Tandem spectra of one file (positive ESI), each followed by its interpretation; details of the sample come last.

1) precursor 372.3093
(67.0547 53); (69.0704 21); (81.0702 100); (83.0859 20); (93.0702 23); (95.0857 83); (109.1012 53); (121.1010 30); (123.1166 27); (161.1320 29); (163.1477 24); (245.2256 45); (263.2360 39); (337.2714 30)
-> MG 18:2, C21H38O4, [M+NH4]+ (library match). Class: monoacylglycerol. RT = 10.6 min.
Annotated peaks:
  337.2714: C21H37O3+ (H2O + NH3 lost)
  263.2360: C18H31O+
  245.2256: C18H29+
  163.1477: C12H19+
  161.1320: C12H17+
  123.1166: C9H15+
  121.1010: C9H13+
  109.1012: C8H13+
  95.0857: C7H11+
  93.0702: C7H9+
  83.0859: C6H11+
  81.0702: C6H9+

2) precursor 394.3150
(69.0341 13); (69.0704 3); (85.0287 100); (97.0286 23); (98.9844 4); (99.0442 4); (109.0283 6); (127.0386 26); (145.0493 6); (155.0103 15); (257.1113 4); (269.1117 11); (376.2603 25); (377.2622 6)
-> Ion C20H44NO6+, likely [M+NH4]+ of C20H40O6; structure open. RT = 9.5 min.
Annotated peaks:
  145.0493: C6H9O4+
  127.0386: C6H7O3+
  109.0283: C6H5O2+
  97.0286: C5H5O2+
  85.0287: C4H5O2+
  69.0341: C4H5O+
Ranked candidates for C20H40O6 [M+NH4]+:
  2-(hydroxymethyl)-6-tetradecoxyoxane-3,4,5-triol, CCCCCCCCCCCCCCOC1OC(CO)C(O)C(O)C1O 0.44
  6-(hydroxymethyl)-3-tetradecoxyoxane-2,4,5-triol, CCCCCCCCCCCCCCOC1C(O)OC(CO)C(O)C1O 0.09
  2-[(1R)-1,2-dihydroxyethyl]-5-tetradecoxyoxolane-3,4-diol, CCCCCCCCCCCCCCOC1OC(C(O)CO)C(O)C1O 0.06
  6-(hydroxymethyl)-4-tetradecoxyoxane-2,3,5-triol, CCCCCCCCCCCCCCOC1C(O)C(O)OC(CO)C1O 0.06
  2-(hydroxymethyl)-2-tetradecoxyoxane-3,4,5-triol, CCCCCCCCCCCCCCOC1(CO)OCC(O)C(O)C1O 0.05
  something else 0.30

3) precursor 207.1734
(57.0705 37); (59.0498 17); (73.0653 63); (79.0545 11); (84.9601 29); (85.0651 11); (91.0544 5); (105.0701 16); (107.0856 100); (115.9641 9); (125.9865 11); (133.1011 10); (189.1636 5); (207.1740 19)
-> Composition C14H23O+; not identified further. RT = 9.9 min.
Annotated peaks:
  207.1740: C14H23O+ (precursor)
  189.1636: C14H21+ (H2O lost)
  133.1011: C10H13+ (C4H10O lost)
  107.0856: C8H11+
  105.0701: C8H9+
  91.0544: C7H7+
  85.0651: C5H9O+
  79.0545: C6H7+
  73.0653: C4H9O+
  59.0498: C3H7O+
  57.0705: C4H9+

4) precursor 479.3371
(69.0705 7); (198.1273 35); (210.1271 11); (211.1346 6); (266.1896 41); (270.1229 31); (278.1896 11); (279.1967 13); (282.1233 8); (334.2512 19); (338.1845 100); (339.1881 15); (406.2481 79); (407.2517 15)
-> Ion C29H43N4O2+, likely [M+NH4]+ of C29H39N3O2; structure open. RT = 9.8 min.
Annotated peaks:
  406.2481: C25H32N3O2+ (C4H11N lost)
  338.1845: C20H24N3O2+
  334.2512: C24H32N+
  282.1233: C16H16N3O2+
  279.1967: C20H25N+•
  278.1896: C20H24N+
  270.1229: C15H16N3O2+
  266.1896: C19H24N+
  210.1271: C15H16N+
  198.1273: C14H16N+
  69.0705: C5H9+
Ranked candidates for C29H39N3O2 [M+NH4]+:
  echinulin, C=CC(C)(C)c1[nH]c2c(CC=C(C)C)cc(CC=C(C)C)cc2c1CC1N=C(O)C(C)N=C1O 0.16
  something else 0.84

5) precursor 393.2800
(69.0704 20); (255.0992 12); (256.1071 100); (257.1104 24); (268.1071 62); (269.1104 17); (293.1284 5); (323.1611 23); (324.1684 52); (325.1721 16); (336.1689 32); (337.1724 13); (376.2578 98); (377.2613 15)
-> No confident match or formula. RT = 9.3 min

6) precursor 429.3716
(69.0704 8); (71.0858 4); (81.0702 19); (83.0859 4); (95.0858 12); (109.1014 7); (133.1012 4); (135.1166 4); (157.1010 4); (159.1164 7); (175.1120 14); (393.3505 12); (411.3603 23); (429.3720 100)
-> Ion C29H49O2+, likely [M+H]+ of C29H48O2; structure open. Class: Steroids and steroid derivatives. RT = 10.7 min.
Annotated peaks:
  429.3720: C29H49O2+ (precursor)
  411.3603: C29H47O+ (H2O lost)
  393.3505: C29H45+ (2 H2O lost)
  175.1120: C12H15O+
  159.1164: C12H15+
  157.1010: C12H13+
  135.1166: C10H15+
  133.1012: C10H13+
  109.1014: C8H13+
  95.0858: C7H11+
  83.0859: C6H11+
  81.0702: C6H9+
  71.0858: C5H11+
  69.0704: C5H9+
Ranked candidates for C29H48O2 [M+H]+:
  CCC(CCC(C)C1CCC2C3C(=O)C=C4CC(O)CCC4(C)C3CCC12C)C(C)C 0.23
  6alpha-hydroxystigmast-4-en-3-one, CCC(CCC(C)C1CCC2C3CC(O)C4=CC(=O)CCC4(C)C3CCC12C)C(C)C 0.10
  CCC(CCC(C)C1CCC2C3C(C=O)=C4CC(O)CCC4(C)C3CCC12C)C(C)C 0.05
  something else 0.62

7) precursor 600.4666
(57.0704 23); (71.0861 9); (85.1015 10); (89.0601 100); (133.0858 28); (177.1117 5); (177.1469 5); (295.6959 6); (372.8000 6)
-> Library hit: Polidocanol; C30H62O10; [M+NH4]+; CCCCCCCCCCCCOCCOCCOCCOCCOCCOCCOCCOCCOCCO. Chain, branch and double-bond positions are not determined. Compound class: Organooxygen compounds. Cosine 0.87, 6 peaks. RT = 10.0 min.
Annotated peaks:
  177.1117: C8H17O4+
  133.0858: C6H13O3+
  89.0601: C4H9O2+
  85.1015: C6H13+
  71.0861: C5H11+
  57.0704: C4H9+

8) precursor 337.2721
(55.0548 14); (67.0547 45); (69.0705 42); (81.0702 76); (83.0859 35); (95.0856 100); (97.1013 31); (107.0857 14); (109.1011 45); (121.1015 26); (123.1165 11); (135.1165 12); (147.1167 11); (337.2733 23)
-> Composition C21H37O3+; not identified further. RT = 10.7 min.
Annotated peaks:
  337.2733: C21H37O3+ (precursor)
  147.1167: C11H15+
  135.1165: C10H15+
  123.1165: C9H15+
  121.1015: C9H13+
  109.1011: C8H13+
  107.0857: C8H11+
  97.1013: C7H13+
  95.0856: C7H11+
  83.0859: C6H11+
  81.0702: C6H9+
  69.0705: C5H9+
  67.0547: C5H7+
  55.0548: C4H7+

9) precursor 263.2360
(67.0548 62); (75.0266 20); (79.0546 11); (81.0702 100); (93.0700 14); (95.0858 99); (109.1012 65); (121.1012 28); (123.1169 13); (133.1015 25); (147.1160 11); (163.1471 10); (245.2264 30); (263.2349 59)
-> Composition C18H31O+; not identified further. Class: Fatty Acyls. RT = 10.6 min.
Annotated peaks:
  263.2349: C18H31O+ (precursor)
  245.2264: C18H29+ (H2O lost)
  163.1471: C12H19+
  147.1160: C11H15+
  133.1015: C10H13+
  123.1169: C9H15+
  121.1012: C9H13+
  109.1012: C8H13+
  95.0858: C7H11+
  93.0700: C7H9+
  81.0702: C6H9+
  79.0546: C6H7+
  67.0548: C5H7+

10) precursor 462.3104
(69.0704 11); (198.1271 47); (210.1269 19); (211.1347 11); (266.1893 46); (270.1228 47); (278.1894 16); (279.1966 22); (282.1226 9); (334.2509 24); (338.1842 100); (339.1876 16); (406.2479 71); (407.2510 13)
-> [M+H]+, C29H39N3O2, C1(=O)NC(Cc2c(C(C)(C)C=C)[nH]c3c(CC=C(C)C)cc(CC=C(C)C)cc23)C(=O)NC1C, echinulin [level 2]. Compound class: Carboxylic acids and derivatives. RT = 9.8 min.
Annotated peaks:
  406.2479: C25H32N3O2+ (C4H8 lost)
  338.1842: C20H24N3O2+
  334.2509: C24H32N+
  282.1226: C16H16N3O2+
  279.1966: C20H25N+•
  278.1894: C20H24N+
  270.1228: C15H16N3O2+
  266.1893: C19H24N+
  211.1347: C15H17N+•
  210.1269: C15H16N+
  198.1271: C14H16N+

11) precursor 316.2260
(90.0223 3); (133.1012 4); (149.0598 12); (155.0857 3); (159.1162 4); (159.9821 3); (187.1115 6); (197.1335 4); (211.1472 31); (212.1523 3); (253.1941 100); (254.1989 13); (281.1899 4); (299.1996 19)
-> Ion C20H30NO2+, likely [M+NH4]+ of C20H26O2; structure open. RT = 9.4 min.
Annotated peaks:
  299.1996: C20H27O2+ (NH3 lost)
  281.1899: C20H25O+ (H2O + NH3 lost)
  253.1941: C19H25+ (CH5NO2 lost)
  211.1472: C16H19+
  187.1115: C13H15O+
  149.0598: C9H9O2+
Ranked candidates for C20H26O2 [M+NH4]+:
  CC(C)c1ccc2c(c1)CC(=O)C1C(C)(C=O)CCCC21C 0.17
  CC(C)c1ccc2c(c1)CC1OC(=O)C3(C)CCCC2(C)C13 0.05
  CC(C)c1ccc2c(c1)CCC1C3(C)CCCC21C(=O)OC3 (in silico) 0.03
  something else 0.75

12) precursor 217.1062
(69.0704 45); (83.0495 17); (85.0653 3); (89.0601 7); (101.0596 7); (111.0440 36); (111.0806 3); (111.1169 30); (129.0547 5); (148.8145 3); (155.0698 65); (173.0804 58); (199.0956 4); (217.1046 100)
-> No confident match or formula. RT = 9.5 min

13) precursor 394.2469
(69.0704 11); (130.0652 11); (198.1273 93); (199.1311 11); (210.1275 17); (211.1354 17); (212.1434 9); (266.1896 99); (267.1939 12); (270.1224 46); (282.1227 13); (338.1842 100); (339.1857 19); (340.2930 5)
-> Ion C24H32N3O2+, likely [M+H]+ of C24H31N3O2; structure open. Class: Carboxylic acids and derivatives. RT = 9.8 min.
Annotated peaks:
  338.1842: C20H24N3O2+ (C4H8 lost)
  282.1227: C16H16N3O2+
  270.1224: C15H16N3O2+
  266.1896: C19H24N+
  212.1434: C15H18N+
  211.1354: C15H17N+•
  210.1275: C15H16N+
  198.1273: C14H16N+
  130.0652: C9H8N+
  69.0704: C5H9+
Ranked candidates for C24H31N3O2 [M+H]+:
  tardioxopiperazine A, C=CC(C)(C)c1[nH]c2ccc(CC=C(C)C)cc2c1CC1N=C(O)C(C)N=C1O 0.24
  C=CC(C)(C)c1[nH]c2c(CC=C(C)C)cccc2c1CC1NC(=O)C(C)NC1=O 0.20
  CC(C)=CCC12CC3C(=O)NC(C)C(=O)N3C1(CC=C(C)C)Nc1ccccc12 0.05
  CC(C)=CCN1c2ccccc2C2(CC=C(C)C)CC3C(=O)NC(C)C(=O)N3C12 0.04
  something else 0.47

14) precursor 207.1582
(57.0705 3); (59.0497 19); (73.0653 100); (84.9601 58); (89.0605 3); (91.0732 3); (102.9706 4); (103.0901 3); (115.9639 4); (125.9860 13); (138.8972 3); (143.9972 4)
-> Ion C10H23O4+, likely [M+H]+ of C10H22O4; structure open. Class: Organooxygen compounds. RT = 9.7 min.
Annotated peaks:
  73.0653: C4H9O+
  59.0497: C3H7O+
Ranked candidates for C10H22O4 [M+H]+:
  COCC(C)OCC(C)OCC(C)O 0.29
  2-[2-(2-methoxypropoxy)propoxy]propan-1-ol, COC(C)COC(C)COC(C)CO 0.11
  2-[1-(1-methoxypropan-2-yloxy)propan-2-yloxy]propan-1-ol, COCC(C)OCC(C)OC(C)CO 0.04
  1-[1-(2-methoxypropoxy)propan-2-yloxy]propan-2-ol, COC(C)COCC(C)OCC(C)O 0.04
  something else 0.52

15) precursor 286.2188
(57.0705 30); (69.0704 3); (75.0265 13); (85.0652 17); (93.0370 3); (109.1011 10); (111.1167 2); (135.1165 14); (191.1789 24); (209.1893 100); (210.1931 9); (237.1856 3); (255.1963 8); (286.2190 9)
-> Formula only (level 4): ion C16H32NOS+; adduct uncertain. RT = 10.0 min.
Annotated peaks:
  286.2190: C16H32NOS+ (precursor)
  209.1893: C14H25O+ (C2H7NS lost)
  191.1789: C14H23+ (C2H9NOS lost)
  135.1165: C10H15+
  109.1011: C8H13+
  85.0652: C5H9O+
  75.0265: C3H7S+
  57.0705: C4H9+

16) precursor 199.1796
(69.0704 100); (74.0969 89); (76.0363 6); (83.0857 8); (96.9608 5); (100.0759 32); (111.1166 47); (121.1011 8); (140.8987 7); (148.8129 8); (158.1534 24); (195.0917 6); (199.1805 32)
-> Composition C11H23N2O+; not identified further. RT = 10.9 min.
Annotated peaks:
  199.1805: C11H23N2O+ (precursor)
  158.1534: C9H20NO+ (C2H3N lost)
  121.1011: C9H13+ (C2H10N2O lost)
  111.1166: C8H15+ (C3H8N2O lost)
  100.0759: C5H10NO+ (C6H13N lost)
  83.0857: C6H11+
  74.0969: C4H12N+
  69.0704: C5H9+
Ranked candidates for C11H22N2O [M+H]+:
  3-cyclohexyl-1,1-diethylurea, CCN(CC)C(=O)NC1CCCCC1 0.06
  1-ethyl-3-[(2,2,3,3-tetramethylcyclopropyl)methyl]urea, CCNC(=O)NCC1C(C)(C)C1(C)C 0.04
  something else 0.90

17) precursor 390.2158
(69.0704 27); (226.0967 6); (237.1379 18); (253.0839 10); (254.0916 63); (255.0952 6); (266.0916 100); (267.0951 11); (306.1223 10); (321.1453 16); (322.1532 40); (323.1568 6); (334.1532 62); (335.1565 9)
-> Ion C24H28N3O2+, likely [M+H]+ of C24H27N3O2; structure open. Class: Indoles and derivatives. RT = 9.6 min.
Annotated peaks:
  334.1532: C20H20N3O2+ (C4H8 lost)
  322.1532: C19H20N3O2+ (C5H8 lost)
  321.1453: C19H19N3O2+•
  306.1223: C18H16N3O2+ (C6H12 lost)
  266.0916: C15H12N3O2+
  254.0916: C14H12N3O2+
  253.0839: C14H11N3O2+•
  237.1379: C16H17N2+
  226.0967: C13H12N3O+
  69.0704: C5H9+
Ranked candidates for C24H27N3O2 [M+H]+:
  C=CC(C)(C)c1[nH]c2c(CC=C(C)C)cccc2c1C=c1nc(O)c(=C)[nH]c1=O 0.12
  C=CC(C)(C)c1[nH]c2cc(CC=C(C)C)ccc2c1C=c1nc(O)c(=C)nc1O 0.10
  C=CC(C)(C)c1[nH]c2ccc(CC=C(C)C)cc2c1C=c1nc(O)c(=C)[nH]c1=O 0.07
  something else 0.71

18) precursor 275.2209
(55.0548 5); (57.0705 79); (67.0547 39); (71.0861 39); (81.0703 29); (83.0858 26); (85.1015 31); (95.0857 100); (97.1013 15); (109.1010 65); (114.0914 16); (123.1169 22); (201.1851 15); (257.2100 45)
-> Lipid MG 12:0 (C15H30O4, [M+H]+); chains and positions are not fixed. RT = 9.6 min.
Annotated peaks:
  257.2100: C15H29O3+ (H2O lost)
  201.1851: C12H25O2+ (C3H6O2 lost)
  123.1169: C9H15+
  109.1010: C8H13+
  97.1013: C7H13+
  95.0857: C7H11+
  85.1015: C6H13+
  83.0858: C6H11+
  81.0703: C6H9+
  71.0861: C5H11+
  67.0547: C5H7+
  57.0705: C4H9+
  55.0548: C4H7+

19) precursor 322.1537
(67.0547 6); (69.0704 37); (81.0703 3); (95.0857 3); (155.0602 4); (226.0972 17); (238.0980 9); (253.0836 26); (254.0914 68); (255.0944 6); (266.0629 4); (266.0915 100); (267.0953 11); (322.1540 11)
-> Composition C19H20N3O2+; not identified further. Class: Indoles and derivatives. RT = 9.7 min.
Annotated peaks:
  322.1540: C19H20N3O2+ (precursor)
  266.0915: C15H12N3O2+ (C4H8 lost)
  254.0914: C14H12N3O2+ (C5H8 lost)
  253.0836: C14H11N3O2+•
  238.0980: C14H12N3O+ (C5H8O lost)
  226.0972: C13H12N3O+ (C6H8O lost)
  69.0704: C5H9+
  67.0547: C5H7+

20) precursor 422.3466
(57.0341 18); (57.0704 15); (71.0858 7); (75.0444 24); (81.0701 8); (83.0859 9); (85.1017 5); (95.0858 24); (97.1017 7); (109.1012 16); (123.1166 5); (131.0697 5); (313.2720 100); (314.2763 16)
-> Ion C22H48NO6+, likely [M+NH4]+ of C22H44O6; structure open. Class: Glycerolipids. RT = 10.8 min.
Annotated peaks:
  313.2720: C19H37O3+
  131.0697: C6H11O3+
  123.1166: C9H15+
  109.1012: C8H13+
  97.1017: C7H13+
  95.0858: C7H11+
  85.1017: C6H13+
  83.0859: C6H11+
  81.0701: C6H9+
  75.0444: C3H7O2+
  71.0858: C5H11+
  57.0704: C4H9+
  57.0341: C3H5O+
Ranked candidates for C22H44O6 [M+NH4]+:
  [3-(2,3-dihydroxypropoxy)-2-hydroxypropyl] hexadecanoate, CCCCCCCCCCCCCCCC(=O)OCC(O)COCC(O)CO 0.42
  CC(C)CCCCCCCCCCCCC(=O)OCC(O)COCC(O)CO 0.05
  CCCCCCCCCCCCCCCC(=O)OC(CO)COCC(O)CO (in silico) 0.05
  [2-(2,3-dihydroxypropoxy)-3-hydroxypropyl] hexadecanoate, CCCCCCCCCCCCCCCC(=O)OCC(CO)OCC(O)CO 0.04
  something else 0.44

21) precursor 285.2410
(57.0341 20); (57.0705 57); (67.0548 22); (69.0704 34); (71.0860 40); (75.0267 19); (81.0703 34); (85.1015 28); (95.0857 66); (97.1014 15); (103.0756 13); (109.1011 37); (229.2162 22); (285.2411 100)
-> Composition C17H33O3+; not identified further. Class: Glycerolipids. RT = 10.3 min.
Annotated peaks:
  285.2411: C17H33O3+ (precursor)
  229.2162: C14H29O2+ (C3H4O lost)
  109.1011: C8H13+
  103.0756: C5H11O2+
  97.1014: C7H13+
  95.0857: C7H11+
  85.1015: C6H13+
  81.0703: C6H9+
  71.0860: C5H11+
  69.0704: C5H9+
  67.0548: C5H7+
  57.0705: C4H9+
  57.0341: C3H5O+

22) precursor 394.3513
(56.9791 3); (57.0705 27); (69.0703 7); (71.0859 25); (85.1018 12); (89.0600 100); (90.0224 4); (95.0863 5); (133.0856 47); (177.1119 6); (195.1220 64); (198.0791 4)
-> Ion C21H48NO5+, likely [M+NH4]+ of C21H44O5; structure open. Class: Organooxygen compounds. RT = 10.4 min.
Annotated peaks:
  195.1220: C8H19O5+
  95.0863: C7H11+
  85.1018: C6H13+
  71.0859: C5H11+
  69.0703: C5H9+
  57.0705: C4H9+
Ranked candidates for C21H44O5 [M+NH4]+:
  2-[2-[2-(2-tridecoxyethoxy)ethoxy]ethoxy]ethanol, CCCCCCCCCCCCCOCCOCCOCCOCCO 0.30
  2-[2-[2-[2-(11-methyldodecoxy)ethoxy]ethoxy]ethoxy]ethanol, CC(C)CCCCCCCCCCOCCOCCOCCOCCO 0.05
  something else 0.65

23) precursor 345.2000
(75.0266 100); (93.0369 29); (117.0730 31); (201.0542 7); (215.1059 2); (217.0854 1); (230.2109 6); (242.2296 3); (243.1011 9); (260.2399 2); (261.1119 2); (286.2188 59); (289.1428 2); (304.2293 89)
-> No confident match or formula. RT = 10.3 min

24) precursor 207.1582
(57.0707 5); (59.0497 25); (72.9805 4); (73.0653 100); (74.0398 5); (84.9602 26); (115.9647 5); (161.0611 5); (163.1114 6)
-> Ion C10H23O4+, likely [M+H]+ of C10H22O4; structure open. Class: Organooxygen compounds. RT = 10.1 min.
Annotated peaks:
  73.0653: C4H9O+
  59.0497: C3H7O+
  57.0707: C4H9+
Ranked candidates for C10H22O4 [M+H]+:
  COCC(C)OCC(C)OCC(C)O 0.44
  2-[2-(2-methoxypropoxy)propoxy]propan-1-ol, COC(C)COC(C)COC(C)CO 0.04
  something else 0.52

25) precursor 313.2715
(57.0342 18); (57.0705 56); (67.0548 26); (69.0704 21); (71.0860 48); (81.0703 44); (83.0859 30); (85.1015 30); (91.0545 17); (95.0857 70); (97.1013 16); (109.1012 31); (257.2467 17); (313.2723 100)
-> Composition C19H37O3+; not identified further. Class: Glycerolipids. RT = 11.2 min.
Annotated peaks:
  313.2723: C19H37O3+ (precursor)
  257.2467: C16H33O2+ (C3H4O lost)
  109.1012: C8H13+
  97.1013: C7H13+
  95.0857: C7H11+
  91.0545: C7H7+
  85.1015: C6H13+
  83.0859: C6H11+
  81.0703: C6H9+
  71.0860: C5H11+
  69.0704: C5H9+
  67.0548: C5H7+
  57.0705: C4H9+
  57.0342: C3H5O+

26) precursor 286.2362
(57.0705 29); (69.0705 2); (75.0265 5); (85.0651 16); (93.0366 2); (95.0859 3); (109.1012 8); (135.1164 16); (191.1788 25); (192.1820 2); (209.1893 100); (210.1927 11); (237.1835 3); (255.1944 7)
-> Ion C16H32NO3+, likely [M+NH4]+ of C16H28O3; structure open. RT = 10.0 min.
Annotated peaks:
  255.1944: C15H27O3+ (CH5N lost)
  209.1893: C14H25O+ (C2H7NO2 lost)
  191.1788: C14H23+ (C2H9NO3 lost)
  135.1164: C10H15+
  109.1012: C8H13+
  85.0651: C5H9O+
  57.0705: C4H9+

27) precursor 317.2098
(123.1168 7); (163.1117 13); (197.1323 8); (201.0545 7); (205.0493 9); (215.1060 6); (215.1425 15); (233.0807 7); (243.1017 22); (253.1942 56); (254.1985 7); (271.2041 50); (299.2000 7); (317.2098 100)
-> Ion C20H29O3+, likely [M+H]+ of C20H28O3; structure open. RT = 9.5 min.
Annotated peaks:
  317.2098: C20H29O3+ (precursor)
  299.2000: C20H27O2+ (H2O lost)
  271.2041: C19H27O+ (CH2O2 lost)
  253.1942: C19H25+ (CH2O2 + H2O lost)
  215.1425: C15H19O+
  215.1060: C14H15O2+
  197.1323: C15H17+
  163.1117: C11H15O+
  123.1168: C9H15+
Ranked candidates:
  7-oxo-13-epi-pimara-8,15-dien-18-oic acid, C=CC1(C)CCC2=C(C1)C(=O)CC1C(C)(C(=O)O)CCCC21C as [M+H]+ 0.33
  C=CC1(C)CCC2=C(CCC3C(C)(C(=O)O)CCCC23C)C1=O as [M+H]+ 0.13
  C=C1C(=O)C23CCC4C(C)(C(=O)O)CCCC4(C)C2CCC1C3 as [M+H]+ 0.07
  CC(C)C1(O)C=C2C(=O)CC3C(C)(C(=O)O)CCCC3(C)C2CC1 as [M+H-H2O]+ 0.04
  Abiesadine e, CC(C)C1=CCC2C(=C1)C(=O)CC1C(C)(C(=O)O)CCCC21C as [M+H]+ 0.03
  something else 0.40

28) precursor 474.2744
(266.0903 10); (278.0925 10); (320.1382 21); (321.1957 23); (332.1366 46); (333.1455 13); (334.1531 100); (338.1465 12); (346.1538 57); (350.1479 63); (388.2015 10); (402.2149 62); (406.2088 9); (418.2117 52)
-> Ion C29H36N3O3+, likely [M+H]+ of C29H35N3O3; structure open. RT = 10.0 min.
Annotated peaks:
  418.2117: C25H28N3O3+ (C4H8 lost)
  402.2149: C25H28N3O2+ (C4H8O lost)
  388.2015: C24H26N3O2+ (C5H10O lost)
  350.1479: C20H20N3O3+
  346.1538: C21H20N3O2+
  334.1531: C20H20N3O2+
  333.1455: C20H19N3O2+•
  321.1957: C21H25N2O+
  320.1382: C19H18N3O2+
  278.0925: C16H12N3O2+

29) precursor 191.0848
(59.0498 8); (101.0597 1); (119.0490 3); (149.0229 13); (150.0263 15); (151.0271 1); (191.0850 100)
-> Not annotated. RT = 9.7 min

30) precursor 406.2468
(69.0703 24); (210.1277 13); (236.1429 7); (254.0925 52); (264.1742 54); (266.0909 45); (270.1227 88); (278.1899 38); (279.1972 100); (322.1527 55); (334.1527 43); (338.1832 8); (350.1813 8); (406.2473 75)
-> Ion C25H32N3O2+, likely [M+H]+ of C25H31N3O2; structure open. Class: Carboxylic acids and derivatives. RT = 9.8 min.
Annotated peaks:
  406.2473: C25H32N3O2+ (precursor)
  334.1527: C20H20N3O2+ (C5H12 lost)
  279.1972: C20H25N+•
  278.1899: C20H24N+
  270.1227: C15H16N3O2+
  266.0909: C15H12N3O2+
  264.1742: C19H22N+
  254.0925: C14H12N3O2+
  236.1429: C17H18N+
  210.1277: C15H16N+
  69.0703: C5H9+

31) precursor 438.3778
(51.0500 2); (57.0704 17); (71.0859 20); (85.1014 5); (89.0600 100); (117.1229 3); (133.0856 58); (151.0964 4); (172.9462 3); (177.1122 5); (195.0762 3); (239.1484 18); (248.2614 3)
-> Ion C23H52NO6+, likely [M+NH4]+ of C23H48O6; structure open. Class: Organooxygen compounds. RT = 10.4 min.
Annotated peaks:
  239.1484: C10H23O6+
  151.0964: C6H15O4+
  85.1014: C6H13+
  71.0859: C5H11+
  57.0704: C4H9+
Ranked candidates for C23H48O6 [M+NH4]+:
  2-[2-[2-[2-(2-tridecoxyethoxy)ethoxy]ethoxy]ethoxy]ethanol, CCCCCCCCCCCCCOCCOCCOCCOCCOCCO 0.30
  CCCCCCCCCCCC(C)OCCOCCOCCOCCOCCO (in silico) 0.07
  something else 0.63

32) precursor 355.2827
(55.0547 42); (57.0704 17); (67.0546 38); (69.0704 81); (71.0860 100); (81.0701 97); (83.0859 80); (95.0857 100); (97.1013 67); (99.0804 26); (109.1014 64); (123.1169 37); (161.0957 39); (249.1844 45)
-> Composition C21H39O4+; not identified further. RT = 9.9 min.
Annotated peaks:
  161.0957: C11H13O+
  123.1169: C9H15+
  109.1014: C8H13+
  99.0804: C6H11O+
  97.1013: C7H13+
  95.0857: C7H11+
  83.0859: C6H11+
  81.0701: C6H9+
  71.0860: C5H11+
  69.0704: C5H9+
  67.0546: C5H7+
  57.0704: C4H9+
  55.0547: C4H7+

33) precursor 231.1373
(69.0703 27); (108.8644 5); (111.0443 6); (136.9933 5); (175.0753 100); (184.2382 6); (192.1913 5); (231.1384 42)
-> Composition C15H19O2+; not identified further. RT = 11.0 min.
Annotated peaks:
  231.1384: C15H19O2+ (precursor)
  175.0753: C11H11O2+ (C4H8 lost)
  111.0443: C6H7O2+
  69.0703: C5H9+
Ranked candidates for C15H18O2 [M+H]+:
  3,6-dimethyl-2-(3-methylbut-2-enyl)-1-benzofuran-5-ol, CC(C)=CCc1oc2cc(C)c(O)cc2c1C 0.15
  3-methyl-5-(3-methylbut-2-en-1-yl)-1H-isochromen-6-ol, CC(C)=CCc1c(O)ccc2c1C=C(C)OC2 0.06
  Procerin, C=C(C)c1cc(=O)c(O)ccc1CC=C(C)C 0.06
  something else 0.73

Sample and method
Listed for the study as a whole: Bacteria, Fungi
MS platform: Q Exactive Plus
Study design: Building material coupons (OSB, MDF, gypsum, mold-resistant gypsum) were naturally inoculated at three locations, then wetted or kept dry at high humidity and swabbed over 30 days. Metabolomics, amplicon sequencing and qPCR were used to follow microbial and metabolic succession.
Material: building material coupon swab
Setting: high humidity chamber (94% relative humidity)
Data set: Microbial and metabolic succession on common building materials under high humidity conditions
Keywords: metabolomics, built environment
